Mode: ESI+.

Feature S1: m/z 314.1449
mass = 97.0290 i = 999 id = C5H5O2+
mass = 133.0499 i = 922 id = C5H9O4+
mass = 115.0394 i = 781 id = C5H7O3+
mass = 136.0620 i = 446
mass = 85.0291 i = 362 id = C4H5O2+
mass = 211.0604 i = 309 id = C10H11O5+
mass = 229.0708 i = 246 id = C10H13O6+ (loss of CH11NO3)
mass = 230.1865 i = 213
mass = 265.0920 i = 160 id = C10H17O8+ (loss of CH7NO)
mass = 87.0448 i = 151 id = C4H7O2+
mass = 247.0817 i = 144 id = C10H15O7+ (loss of CH9NO2)
mass = 146.1652 i = 114
mass = 103.0396 i = 112 id = C4H7O3+
mass = 142.0866 i = 97
mass = 150.0765 i = 86 id = C5H12NO4+
mass = 169.0498 i = 72 id = C8H9O4+
mass = 129.0549 i = 70 id = C6H9O3+
mass = 127.0391 i = 69 id = C6H7O3+
Annotation: The ion is C11H24NO9+. Elutes at 39 s.

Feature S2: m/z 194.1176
mass = 194.1190 i = 999 id = precursor
mass = 135.0444 i = 552 id = C8H7O2+ (loss of C3H9N)
mass = 107.0496 i = 40 id = C7H7O+ (loss of C4H9NO)
mass = 85.0293 i = 12
mass = 142.1450 i = 9
mass = 176.9583 i = 7
mass = 148.0635 i = 7
Annotation: The ion is C11H16NO2+. Elutes at 47 s.

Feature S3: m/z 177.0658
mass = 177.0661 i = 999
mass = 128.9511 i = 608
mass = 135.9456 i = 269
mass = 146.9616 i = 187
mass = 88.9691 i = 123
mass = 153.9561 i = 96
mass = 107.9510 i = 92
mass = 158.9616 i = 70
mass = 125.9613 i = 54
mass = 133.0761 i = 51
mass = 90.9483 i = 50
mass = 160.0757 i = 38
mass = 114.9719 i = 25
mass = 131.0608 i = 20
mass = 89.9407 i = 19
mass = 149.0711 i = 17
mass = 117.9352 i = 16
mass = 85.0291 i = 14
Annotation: Not annotated. Elutes at 55 s.

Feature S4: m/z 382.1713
mass = 126.0552 i = 999 id = C6H8NO2+
mass = 138.0552 i = 998 id = C7H8NO2+
mass = 144.0658 i = 952 id = C6H10NO3+
mass = 186.0764 i = 904 id = C8H12NO4+
mass = 204.0871 i = 826 id = C8H14NO5+
mass = 168.0658 i = 376 id = C8H10NO3+
mass = 98.0605 i = 260 id = C5H8NO+
mass = 84.0451 i = 254 id = C4H6NO+
mass = 96.0451 i = 157 id = C5H6NO+
mass = 97.0292 i = 95 id = C5H5O2+
mass = 127.0391 i = 79 id = C6H7O3+
mass = 111.0447 i = 76 id = C6H7O2+
mass = 290.1233 i = 75 id = C12H20NO7+ (loss of C3H8O3)
mass = 270.0990 i = 68 id = C12H16NO6+
mass = 108.0448 i = 62 id = C6H6NO+
mass = 218.0811 i = 52 id = C12H12NO3+
mass = 109.0289 i = 52 id = C6H5O2+
mass = 192.0662 i = 50 id = C10H10NO3+
Annotation: Likely formula C15H27NO10 ([M+H]+, ion C15H28NO10+). Class: Organooxygen compounds. Elutes at 61 s.

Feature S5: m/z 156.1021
mass = 138.0916 i = 999 id = C8H12NO+ (loss of H2O)
mass = 156.1022 i = 306 id = precursor
mass = 110.0970 i = 110 id = C7H12N+ (loss of CH2O2)
mass = 110.0606 i = 44 id = C6H8NO+ (loss of C2H6O)
mass = 95.0862 i = 23
mass = 93.0705 i = 23
mass = 120.0811 i = 22
mass = 95.0736 i = 20
mass = 128.1071 i = 15
mass = 96.0449 i = 11
Annotation: Likely formula C8H13NO2 ([M+H]+, ion C8H14NO2+). Elutes at 144 s.

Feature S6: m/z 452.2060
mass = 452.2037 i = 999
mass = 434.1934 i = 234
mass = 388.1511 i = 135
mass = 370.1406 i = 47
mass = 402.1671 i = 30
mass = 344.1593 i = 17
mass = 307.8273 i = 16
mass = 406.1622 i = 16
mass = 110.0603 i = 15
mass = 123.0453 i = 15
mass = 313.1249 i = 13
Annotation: Unknown. Elutes at 147 s.

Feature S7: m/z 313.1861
mass = 89.0604 i = 999 id = C4H9O2+
mass = 101.0603 i = 773 id = C5H9O2+
mass = 145.0861 i = 428 id = C7H13O3+
mass = 142.0867 i = 345
mass = 133.0864 i = 323 id = C6H13O3+
mass = 163.0969 i = 87 id = C7H15O4+
mass = 87.0449 i = 87 id = C4H7O2+
mass = 175.0763 i = 80
mass = 277.1055 i = 76
mass = 107.0710 i = 74 id = C4H11O3+
mass = 179.0706 i = 74
mass = 231.1019 i = 73
mass = 207.1227 i = 70 id = C9H19O5+
mass = 277.0710 i = 69
mass = 151.0969 i = 66 id = C6H15O4+
mass = 205.0870 i = 66
mass = 119.0707 i = 64 id = C5H11O3+
mass = 128.0710 i = 64
Annotation: Likely formula C13H28O8 ([M+H]+, ion C13H29O8+). Elutes at 151 s.

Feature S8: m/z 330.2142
mass = 133.0862 i = 999 id = C6H13O3+
mass = 89.0604 i = 978 id = C4H9O2+
mass = 313.1859 i = 673 id = C13H29O8+ (loss of NH3)
mass = 101.0602 i = 458 id = C5H9O2+
mass = 145.0861 i = 278 id = C7H13O3+
mass = 151.0967 i = 265 id = C6H15O4+
mass = 163.0968 i = 85 id = C7H15O4+
mass = 87.0447 i = 78 id = C4H7O2+
mass = 207.1227 i = 75
mass = 189.1126 i = 69
mass = 107.0707 i = 65 id = C4H11O3+
mass = 269.1586 i = 60
mass = 251.1488 i = 57 id = C11H23O6+ (loss of C2H9NO2)
mass = 119.0706 i = 45 id = C5H11O3+
mass = 295.0808 i = 37
mass = 295.1175 i = 35
mass = 177.1131 i = 30
mass = 313.0914 i = 26
Annotation: Likely formula C13H28O8 ([M+NH4]+, ion C13H32NO8+). Class: Glycerolipids. Elutes at 152 s.
Possible structures for C13H28O8 [M+NH4]+ (probability): OCCOCCOCCOCC(O)COCCOCCO (in silico) 7%; OCCOCCOCCOCCOCC(O)COCCO (in silico) 4%; pentaerythritol ethoxylate (3/4 EO/OH), OCCOCC(COCCO)(COCCO)COCCO 3%; none of these 86%

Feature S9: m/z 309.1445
mass = 309.1452 i = 999 id = precursor
mass = 291.1340 i = 640 id = C15H19N2O4+ (loss of H2O)
mass = 123.0794 i = 121
mass = 277.1190 i = 119 id = C14H17N2O4+ (loss of CH4O)
mass = 217.0975 i = 72 id = C12H13N2O2+ (loss of C3H8O3)
mass = 231.1132 i = 71 id = C13H15N2O2+ (loss of C2H6O3)
mass = 291.0959 i = 55
mass = 245.1278 i = 54
mass = 259.1078 i = 51 id = C14H15N2O3+ (loss of CH6O2)
mass = 263.1387 i = 45 id = C14H19N2O3+ (loss of CH2O2)
mass = 231.0785 i = 39 id = C12H11N2O3+ (loss of C3H10O2)
mass = 273.1223 i = 38
mass = 122.0714 i = 36
mass = 233.1310 i = 30
mass = 249.1239 i = 30 id = C13H17N2O3+ (loss of C2H4O2)
mass = 277.0866 i = 30
mass = 173.0962 i = 27 id = C12H13O+
mass = 140.0709 i = 26 id = C7H10NO2+
Annotation: Likely formula C15H20N2O5 ([M+H]+, ion C15H21N2O5+). Elutes at 155 s.

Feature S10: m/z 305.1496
mass = 273.1237 i = 999 id = C15H17N2O3+ (loss of CH4O)
mass = 305.1507 i = 508 id = precursor
mass = 245.1289 i = 413 id = C14H17N2O2+ (loss of C2H4O2)
mass = 255.1129 i = 80 id = C15H15N2O2+ (loss of CH6O2)
mass = 287.1028 i = 71
mass = 245.0941 i = 63 id = C13H13N2O3+ (loss of C3H8O)
mass = 287.1389 i = 59 id = C16H19N2O3+ (loss of H2O)
mass = 182.0604 i = 48
mass = 210.0557 i = 41 id = C13H8NO2+ (loss of C3H13NO2)
mass = 198.0558 i = 39
mass = 273.0933 i = 34
mass = 258.1005 i = 30
mass = 184.0763 i = 30
mass = 227.0825 i = 30
mass = 228.0661 i = 26
mass = 261.1233 i = 23
mass = 244.0968 i = 22
mass = 170.0601 i = 18
Annotation: Likely formula C16H20N2O4 ([M+H]+, ion C16H21N2O4+). Elutes at 156 s.
Possible structures for C16H20N2O4 [M+H]+ (probability): Tomaymycin, CC=C1CC2C(OC)Nc3cc(O)c(OC)cc3C(=O)N2C1 39%; none of these 61%

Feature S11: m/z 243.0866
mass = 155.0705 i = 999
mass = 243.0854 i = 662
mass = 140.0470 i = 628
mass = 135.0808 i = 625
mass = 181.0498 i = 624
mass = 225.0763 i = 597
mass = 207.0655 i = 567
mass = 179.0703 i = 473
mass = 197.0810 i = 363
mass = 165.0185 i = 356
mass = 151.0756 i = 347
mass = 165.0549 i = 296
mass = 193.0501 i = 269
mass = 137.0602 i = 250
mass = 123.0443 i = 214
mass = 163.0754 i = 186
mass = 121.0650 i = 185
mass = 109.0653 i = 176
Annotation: Not annotated. Elutes at 157 s.

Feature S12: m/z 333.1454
mass = 315.1341 i = 999 id = C17H19N2O4+ (loss of H2O)
mass = 333.1453 i = 561 id = precursor
mass = 301.1185 i = 246 id = C16H17N2O4+ (loss of CH4O)
mass = 241.0972 i = 241 id = C14H13N2O2+ (loss of C3H8O3)
mass = 315.0977 i = 65
mass = 242.1047 i = 65 id = C11H16NO5+ (loss of C6H5N)
mass = 283.1083 i = 63 id = C16H15N2O3+ (loss of CH6O2)
mass = 255.1124 i = 61 id = C15H15N2O2+ (loss of C2H6O3)
mass = 287.1401 i = 39
mass = 213.1031 i = 38
mass = 273.1240 i = 36
mass = 214.1102 i = 34
mass = 287.1034 i = 33
mass = 315.1940 i = 33
mass = 305.1141 i = 22
mass = 204.1386 i = 19
mass = 88.0764 i = 18
mass = 125.0600 i = 16
Annotation: Likely formula C17H20N2O5 ([M+H]+, ion C17H21N2O5+). Elutes at 159 s.

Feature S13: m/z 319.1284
mass = 319.1302 i = 999 id = precursor
mass = 301.1185 i = 332 id = C16H17N2O4+ (loss of H2O)
mass = 283.1084 i = 97 id = C16H15N2O3+ (loss of 2 H2O)
mass = 275.1382 i = 58
mass = 255.1136 i = 58 id = C15H15N2O2+ (loss of CH2O2 + H2O)
mass = 273.1237 i = 53 id = C15H17N2O3+ (loss of CH2O2)
mass = 270.0997 i = 47 id = C15H14N2O3+•
mass = 272.1170 i = 34 id = C15H16N2O3+•
mass = 261.1307 i = 31
mass = 301.0806 i = 25
mass = 287.0669 i = 20
mass = 124.0400 i = 18 id = C6H6NO2+
mass = 287.1032 i = 17 id = C15H15N2O4+ (loss of CH4O)
mass = 257.1289 i = 16 id = C15H17N2O2+ (loss of CH2O3)
mass = 141.0662 i = 16 id = C6H9N2O2+
mass = 227.1181 i = 15 id = C14H15N2O+ (loss of C2H4O4)
mass = 166.0499 i = 15 id = C8H8NO3+
mass = 156.0657 i = 14 id = C7H10NO3+
Annotation: Ion C16H19N2O5+; neutral C16H18N2O5, RDBE 9; structure open. Elutes at 161 s.

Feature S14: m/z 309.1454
mass = 309.1452 i = 999 id = precursor
mass = 249.1236 i = 592 id = C13H17N2O3+ (loss of C2H4O2)
mass = 277.1192 i = 133 id = C14H17N2O4+ (loss of CH4O)
mass = 291.1337 i = 93 id = C15H19N2O4+ (loss of H2O)
mass = 273.1239 i = 55 id = C15H17N2O3+ (loss of 2 H2O)
mass = 217.0999 i = 55
mass = 260.1161 i = 42
mass = 148.1124 i = 38 id = C10H14N+
mass = 274.1090 i = 35 id = C15H16NO4+ (loss of H2O + NH3)
mass = 291.0948 i = 30
mass = 231.1122 i = 26
mass = 255.1129 i = 24 id = C15H15N2O2+ (loss of 3 H2O)
mass = 161.0966 i = 22
mass = 175.0755 i = 21
mass = 147.0809 i = 20
mass = 231.0639 i = 19
mass = 189.0912 i = 19
mass = 152.0710 i = 19
Annotation: The ion is C15H21N2O5+. Elutes at 164 s.

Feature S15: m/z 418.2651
mass = 89.0604 i = 999 id = C4H9O2+
mass = 133.0862 i = 806 id = C6H13O3+
mass = 401.2387 i = 321 id = C17H37O10+ (loss of NH3)
mass = 145.0862 i = 241 id = C7H13O3+
mass = 101.0603 i = 222 id = C5H9O2+
mass = 177.1124 i = 133 id = C8H17O4+
mass = 195.1231 i = 100 id = C8H19O5+
mass = 87.0448 i = 85 id = C4H7O2+
mass = 189.1123 i = 51 id = C9H17O4+
mass = 151.0967 i = 48 id = C6H15O4+
mass = 207.1229 i = 44 id = C9H19O5+
mass = 251.1494 i = 42
mass = 163.0965 i = 35
mass = 239.1494 i = 35
mass = 313.1856 i = 27
mass = 357.2126 i = 26
mass = 107.0707 i = 24
mass = 295.1757 i = 23
Annotation: Likely formula C17H36O10 ([M+NH4]+, ion C17H40NO10+). Class: Glycerolipids. Elutes at 170 s.
Possible structures for C17H36O10 [M+NH4]+ (probability): OCCOCCOCCOCCOCCOCC(O)COCCOCCO (in silico) 8%; OCCOCCOCCOCCOCC(O)COCCOCCOCCO (in silico) 7%; none of these 85%

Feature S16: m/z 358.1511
mass = 323.1132 i = 999 id = C16H19O7+ (loss of H2O + NH3)
mass = 305.1026 i = 518 id = C16H17O6+ (loss of 2 H2O + NH3)
mass = 341.1243 i = 518 id = C16H21O8+ (loss of NH3)
mass = 277.1075 i = 464 id = C15H17O5+ (loss of CH7NO3)
mass = 295.1177 i = 397 id = C15H19O6+ (loss of CH5NO2)
mass = 259.0967 i = 328 id = C15H15O4+ (loss of CH9NO4)
mass = 323.0762 i = 318
mass = 147.0446 i = 298 id = C9H7O2+
mass = 263.0922 i = 286 id = C14H15O5+ (loss of C2H9NO3)
mass = 231.1011 i = 277
mass = 117.0553 i = 275 id = C5H9O3+
mass = 189.0916 i = 273 id = C12H13O2+
mass = 245.0810 i = 226 id = C14H13O4+
mass = 305.1382 i = 220
mass = 175.0752 i = 204 id = C11H11O2+
mass = 217.0866 i = 204 id = C13H13O3+
mass = 235.0971 i = 199 id = C13H15O4+
mass = 281.1037 i = 198 id = C14H17O6+ (loss of C2H7NO2)
Annotation: Likely formula C16H20O8 ([M+NH4]+, ion C16H24NO8+). Elutes at 175 s.

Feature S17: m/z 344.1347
mass = 309.0974 i = 999 id = C15H17O7+ (loss of H2O + NH3)
mass = 309.1340 i = 716
mass = 327.1081 i = 631 id = C15H19O8+ (loss of NH3)
mass = 281.1023 i = 537 id = C14H17O6+ (loss of CH5NO2)
mass = 291.1231 i = 509
mass = 291.0872 i = 491 id = C15H15O6+ (loss of 2 H2O + NH3)
mass = 263.0922 i = 452 id = C14H15O5+ (loss of CH7NO3)
mass = 263.1281 i = 417
mass = 245.1181 i = 365
mass = 327.1450 i = 348
mass = 249.0770 i = 338 id = C13H13O5+ (loss of C2H9NO3)
mass = 217.0871 i = 326 id = C13H13O3+
mass = 203.1066 i = 287 id = C13H15O2+
mass = 245.0808 i = 283 id = C14H13O4+ (loss of CH9NO4)
mass = 177.0916 i = 258 id = C11H13O2+
mass = 221.0810 i = 257 id = C12H13O4+
mass = 219.1017 i = 255 id = C13H15O3+
mass = 235.0962 i = 250 id = C13H15O4+
Annotation: Likely formula C15H18O8 ([M+NH4]+, ion C15H22NO8+). Elutes at 178 s.

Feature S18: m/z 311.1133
mass = 311.1097 i = 999
mass = 247.0968 i = 607 id = C14H15O4+ (loss of CH2O2 + H2O)
mass = 293.1027 i = 585 id = C15H17O6+ (loss of H2O)
mass = 265.1075 i = 558 id = C14H17O5+ (loss of CH2O2)
mass = 105.0340 i = 552 id = C7H5O+
mass = 205.0853 i = 474
mass = 251.0895 i = 408
mass = 293.1435 i = 402
mass = 191.0700 i = 397 id = C11H11O3+
mass = 275.1361 i = 366
mass = 177.0912 i = 352 id = C11H13O2+
mass = 219.1016 i = 343 id = C13H15O3+ (loss of C2H4O4)
mass = 95.0496 i = 333 id = C6H7O+
mass = 233.0789 i = 332
mass = 201.0917 i = 330 id = C13H13O2+
mass = 173.0966 i = 330 id = C12H13O+
mass = 163.0755 i = 326 id = C10H11O2+
mass = 275.0926 i = 310 id = C15H15O5+ (loss of 2 H2O)
Annotation: The ion is C15H19O7+. Elutes at 180 s.

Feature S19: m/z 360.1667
mass = 325.1290 i = 999 id = C16H21O7+ (loss of H2O + NH3)
mass = 307.1183 i = 667 id = C16H19O6+ (loss of 2 H2O + NH3)
mass = 325.0921 i = 643
mass = 279.1233 i = 533 id = C15H19O5+ (loss of CH7NO3)
mass = 307.0816 i = 410
mass = 279.0874 i = 391 id = C14H15O6+ (loss of C2H11NO2)
mass = 289.1075 i = 382 id = C16H17O5+ (loss of H9NO3)
mass = 261.1128 i = 376 id = C15H17O4+ (loss of CH9NO4)
mass = 265.1067 i = 372 id = C14H17O5+ (loss of C2H9NO3)
mass = 247.0961 i = 338
mass = 219.1018 i = 316 id = C13H15O3+
mass = 177.0911 i = 286 id = C11H13O2+
mass = 297.1005 i = 285
mass = 205.0858 i = 276
mass = 297.1336 i = 269 id = C15H21O6+ (loss of CH5NO2)
mass = 343.1404 i = 250 id = C16H23O8+ (loss of NH3)
mass = 251.0915 i = 248 id = C13H15O5+
mass = 343.1020 i = 240
Annotation: Likely formula C16H22O8 ([M+NH4]+, ion C16H26NO8+). Elutes at 181 s.

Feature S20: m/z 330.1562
mass = 295.1186 i = 999 id = C15H19O6+ (loss of H2O + NH3)
mass = 277.1079 i = 651 id = C15H17O5+ (loss of 2 H2O + NH3)
mass = 313.1297 i = 581 id = C15H21O7+ (loss of NH3)
mass = 249.1125 i = 531 id = C14H17O4+ (loss of CH7NO3)
mass = 231.1016 i = 422 id = C14H15O3+ (loss of CH9NO4)
mass = 277.1439 i = 384
mass = 295.0824 i = 376
mass = 295.1546 i = 335
mass = 235.0963 i = 328 id = C13H15O4+ (loss of C2H9NO3)
mass = 207.1016 i = 261 id = C12H15O3+
mass = 203.1069 i = 254 id = C13H15O2+
mass = 267.1234 i = 235 id = C14H19O5+ (loss of CH5NO2)
mass = 259.0965 i = 232 id = C15H15O4+ (loss of H9NO3)
mass = 217.0866 i = 220 id = C13H13O3+
mass = 189.0914 i = 217 id = C12H13O2+
mass = 141.0547 i = 201 id = C7H9O3+
mass = 313.0918 i = 195
mass = 99.0448 i = 192 id = C5H7O2+
Annotation: Likely formula C15H20O7 ([M+NH4]+, ion C15H24NO7+). Elutes at 185 s.

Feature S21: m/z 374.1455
mass = 339.1079 i = 999 id = C16H19O8+ (loss of H2O + NH3)
mass = 339.1445 i = 676
mass = 321.1340 i = 635
mass = 321.0974 i = 606 id = C16H17O7+ (loss of 2 H2O + NH3)
mass = 293.1026 i = 584 id = C15H17O6+ (loss of CH7NO3)
mass = 311.1129 i = 454 id = C15H19O7+ (loss of CH5NO2)
mass = 279.0879 i = 401 id = C14H15O6+ (loss of C2H9NO3)
mass = 261.0756 i = 394 id = C14H13O5+
mass = 357.1180 i = 379 id = C16H21O9+ (loss of NH3)
mass = 275.0920 i = 358 id = C15H15O5+ (loss of CH9NO4)
mass = 219.1021 i = 354 id = C13H15O3+
mass = 233.0803 i = 345
mass = 303.1241 i = 319
mass = 247.0967 i = 278 id = C14H15O4+
mass = 275.1284 i = 270
mass = 191.0708 i = 269 id = C11H11O3+
mass = 300.1334 i = 262
mass = 233.1177 i = 258 id = C14H17O3+
Annotation: Likely formula C16H20O9 ([M+NH4]+, ion C16H24NO9+). Elutes at 186 s.

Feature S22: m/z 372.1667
mass = 337.1291 i = 999 id = C17H21O7+ (loss of H2O + NH3)
mass = 319.1182 i = 675 id = C17H19O6+ (loss of 2 H2O + NH3)
mass = 291.1234 i = 620 id = C16H19O5+ (loss of CH7NO3)
mass = 355.1403 i = 409 id = C17H23O8+ (loss of NH3)
mass = 337.0919 i = 374
mass = 231.1021 i = 352 id = C14H15O3+
mass = 273.1123 i = 340 id = C16H17O4+ (loss of CH9NO4)
mass = 277.1081 i = 334 id = C15H17O5+ (loss of C2H9NO3)
mass = 355.1001 i = 329
mass = 259.0975 i = 282 id = C15H15O4+
mass = 309.1341 i = 257 id = C16H21O6+ (loss of CH5NO2)
mass = 291.0880 i = 249 id = C15H15O6+ (loss of C2H11NO2)
mass = 245.1172 i = 245 id = C15H17O3+
mass = 249.1127 i = 235 id = C14H17O4+
mass = 309.0976 i = 228 id = C15H17O7+ (loss of C2H9NO)
mass = 319.1548 i = 220
mass = 319.0809 i = 217
mass = 301.1076 i = 205 id = C17H17O5+ (loss of H9NO3)
Annotation: Likely formula C17H22O8 ([M+NH4]+, ion C17H26NO8+). Elutes at 187 s.

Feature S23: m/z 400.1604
mass = 365.1242 i = 999 id = C18H21O8+ (loss of H2O + NH3)
mass = 319.1184 i = 546 id = C17H19O6+ (loss of CH7NO3)
mass = 347.1132 i = 538 id = C18H19O7+ (loss of 2 H2O + NH3)
mass = 156.1025 i = 437 id = C8H14NO2+
mass = 337.1288 i = 365 id = C17H21O7+ (loss of CH5NO2)
mass = 383.1356 i = 356 id = C18H23O9+ (loss of NH3)
mass = 347.1499 i = 332
mass = 273.1131 i = 303 id = C16H17O4+
mass = 365.0861 i = 294
mass = 365.1613 i = 285
mass = 305.1028 i = 275 id = C16H17O6+ (loss of C2H9NO3)
mass = 231.1023 i = 268 id = C14H15O3+
mass = 259.0970 i = 258 id = C15H15O4+
mass = 301.1074 i = 243 id = C17H17O5+ (loss of CH9NO4)
mass = 301.1438 i = 243
mass = 329.1027 i = 239 id = C18H17O6+ (loss of H9NO3)
mass = 383.0920 i = 228
mass = 217.0868 i = 219 id = C13H13O3+
Annotation: The ion is C18H26NO9+. Elutes at 188 s.

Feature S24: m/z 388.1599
mass = 353.1238 i = 999 id = C17H21O8+ (loss of H2O + NH3)
mass = 335.1132 i = 725 id = C17H19O7+ (loss of 2 H2O + NH3)
mass = 307.1180 i = 602 id = C16H19O6+ (loss of CH7NO3)
mass = 325.1288 i = 448 id = C16H21O7+ (loss of CH5NO2)
mass = 371.1342 i = 418 id = C17H23O9+ (loss of NH3)
mass = 293.1028 i = 385 id = C15H17O6+ (loss of C2H9NO3)
mass = 289.1078 i = 376 id = C16H17O5+ (loss of CH9NO4)
mass = 335.1503 i = 359
mass = 261.1134 i = 340 id = C15H17O4+
mass = 317.1393 i = 322
mass = 353.1612 i = 312
mass = 247.0964 i = 303 id = C14H15O4+
mass = 275.0920 i = 290 id = C15H15O5+
mass = 317.1028 i = 289 id = C17H17O6+ (loss of H9NO3)
mass = 321.0978 i = 287 id = C16H17O7+ (loss of CH9NO2)
mass = 353.0867 i = 275
mass = 265.1064 i = 265
mass = 325.0916 i = 257 id = C15H17O8+ (loss of C2H9NO)
Annotation: Likely formula C17H22O9 ([M+NH4]+, ion C17H26NO9+). Class: Prenol lipids. Elutes at 188 s.

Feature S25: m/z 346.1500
mass = 179.0706 i = 999 id = C10H11O3+
mass = 137.0600 i = 970 id = C8H9O2+
mass = 311.1133 i = 202 id = C15H19O7+ (loss of H2O + NH3)
mass = 119.0497 i = 180 id = C8H7O+
mass = 197.0810 i = 170 id = C10H13O4+
mass = 293.1024 i = 150 id = C15H17O6+ (loss of 2 H2O + NH3)
mass = 265.1079 i = 129 id = C14H17O5+ (loss of CH7NO3)
mass = 233.0813 i = 112 id = C13H13O4+
mass = 161.0602 i = 108 id = C10H9O2+
mass = 293.1386 i = 103
mass = 251.0920 i = 98 id = C13H15O5+ (loss of C2H9NO3)
mass = 147.0444 i = 98 id = C9H7O2+
mass = 283.1186 i = 95 id = C14H19O6+ (loss of CH5NO2)
mass = 258.0764 i = 91 id = C14H12NO4+ (loss of CH12O4)
mass = 311.1498 i = 83
mass = 221.0814 i = 82 id = C12H13O4+
mass = 275.0925 i = 76 id = C15H15O5+ (loss of H9NO3)
mass = 329.1228 i = 73 id = C15H21O8+ (loss of NH3)
Annotation: Likely formula C15H20O8 ([M+NH4]+, ion C15H24NO8+). Elutes at 189 s.

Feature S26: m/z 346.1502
mass = 311.1133 i = 999 id = C15H19O7+ (loss of H2O + NH3)
mass = 179.0706 i = 599 id = C10H11O3+
mass = 137.0599 i = 538 id = C8H9O2+
mass = 265.1081 i = 506 id = C14H17O5+ (loss of CH7NO3)
mass = 293.1025 i = 493 id = C15H17O6+ (loss of 2 H2O + NH3)
mass = 283.1182 i = 428 id = C14H19O6+ (loss of CH5NO2)
mass = 293.1388 i = 416
mass = 311.1494 i = 382
mass = 205.0869 i = 344 id = C12H13O3+
mass = 251.0913 i = 343 id = C13H15O5+ (loss of C2H9NO3)
mass = 233.0815 i = 300 id = C13H13O4+
mass = 219.1018 i = 293 id = C13H15O3+
mass = 279.0873 i = 271 id = C14H15O6+ (loss of CH9NO2)
mass = 191.1071 i = 265 id = C12H15O2+
mass = 329.1229 i = 250 id = C15H21O8+ (loss of NH3)
mass = 275.1271 i = 241
mass = 191.0708 i = 235
mass = 247.0968 i = 228 id = C14H15O4+ (loss of CH9NO4)
Annotation: Likely formula C15H20O8 ([M+NH4]+, ion C15H24NO8+). Elutes at 191 s.

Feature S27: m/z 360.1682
mass = 325.1290 i = 999 id = C16H21O7+ (loss of H2O + NH3)
mass = 307.1184 i = 853 id = C16H19O6+ (loss of 2 H2O + NH3)
mass = 279.1236 i = 528 id = C15H19O5+ (loss of CH7NO3)
mass = 325.0916 i = 508
mass = 265.1079 i = 474 id = C14H17O5+ (loss of C2H9NO3)
mass = 247.0967 i = 408 id = C14H15O4+
mass = 261.1129 i = 406 id = C15H17O4+ (loss of CH9NO4)
mass = 297.1337 i = 369 id = C15H21O6+ (loss of CH5NO2)
mass = 219.1021 i = 328 id = C13H15O3+
mass = 307.0818 i = 302
mass = 237.1133 i = 301 id = C13H17O4+
mass = 289.1079 i = 298 id = C16H17O5+ (loss of H9NO3)
mass = 279.0877 i = 289 id = C14H15O6+ (loss of C2H11NO2)
mass = 265.0741 i = 267
mass = 297.0974 i = 254 id = C14H17O7+ (loss of C2H9NO)
mass = 307.1546 i = 252
mass = 193.0864 i = 251 id = C11H13O3+
mass = 311.0775 i = 239
Annotation: Likely formula C16H22O8 ([M+NH4]+, ion C16H26NO8+). Elutes at 191 s.

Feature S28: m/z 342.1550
mass = 307.1185 i = 999 id = C16H19O6+ (loss of H2O + NH3)
mass = 325.1292 i = 621 id = C16H21O7+ (loss of NH3)
mass = 289.1078 i = 491 id = C16H17O5+ (loss of 2 H2O + NH3)
mass = 261.1130 i = 478 id = C15H17O4+ (loss of CH7NO3)
mass = 279.1237 i = 413 id = C15H19O5+ (loss of CH5NO2)
mass = 133.0865 i = 336 id = C6H13O3+
mass = 99.0446 i = 329 id = C5H7O2+
mass = 247.0971 i = 329 id = C14H15O4+ (loss of C2H9NO3)
mass = 307.0818 i = 326
mass = 89.0604 i = 283 id = C4H9O2+
mass = 325.0925 i = 273
mass = 219.1012 i = 240
mass = 307.1547 i = 230
mass = 243.1013 i = 224 id = C15H15O3+ (loss of CH9NO4)
mass = 117.0553 i = 213 id = C5H9O3+
mass = 265.1067 i = 202 id = C14H17O5+ (loss of C2H7NO2)
mass = 233.1178 i = 202 id = C14H17O3+
mass = 229.0868 i = 194 id = C14H13O3+
Annotation: Likely formula C16H20O7 ([M+NH4]+, ion C16H24NO7+). Elutes at 193 s.

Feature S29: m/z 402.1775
mass = 367.1406 i = 999 id = C18H23O8+ (loss of H2O + NH3)
mass = 349.1301 i = 892 id = C18H21O7+ (loss of 2 H2O + NH3)
mass = 367.1025 i = 664
mass = 321.1348 i = 578 id = C17H21O6+ (loss of CH7NO3)
mass = 331.1190 i = 439 id = C18H19O6+ (loss of H9NO3)
mass = 289.1085 i = 413 id = C16H17O5+
mass = 303.1244 i = 399 id = C17H19O5+ (loss of CH9NO4)
mass = 321.0979 i = 397 id = C16H17O7+ (loss of C2H11NO2)
mass = 257.1173 i = 396 id = C16H17O3+
mass = 339.1085 i = 375 id = C16H19O8+ (loss of C2H9NO)
mass = 307.1190 i = 372 id = C16H19O6+ (loss of C2H9NO3)
mass = 275.1296 i = 334 id = C16H19O4+
mass = 169.1337 i = 332
mass = 335.1100 i = 319
mass = 275.0974 i = 316
mass = 243.1021 i = 298 id = C15H15O3+
mass = 385.1070 i = 292
mass = 349.0917 i = 291
Annotation: Likely formula C18H24O9 ([M+NH4]+, ion C18H28NO9+). Elutes at 193 s.

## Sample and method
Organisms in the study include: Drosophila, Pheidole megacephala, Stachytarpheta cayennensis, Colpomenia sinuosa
Acquired on: Q Exactive
Preparation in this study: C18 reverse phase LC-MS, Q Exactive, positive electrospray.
Extract: methanol (100%)
Latitude and longitude as deposited: 21.63 N, 158.04 W
Material: seawater dissolved organic matter
Method: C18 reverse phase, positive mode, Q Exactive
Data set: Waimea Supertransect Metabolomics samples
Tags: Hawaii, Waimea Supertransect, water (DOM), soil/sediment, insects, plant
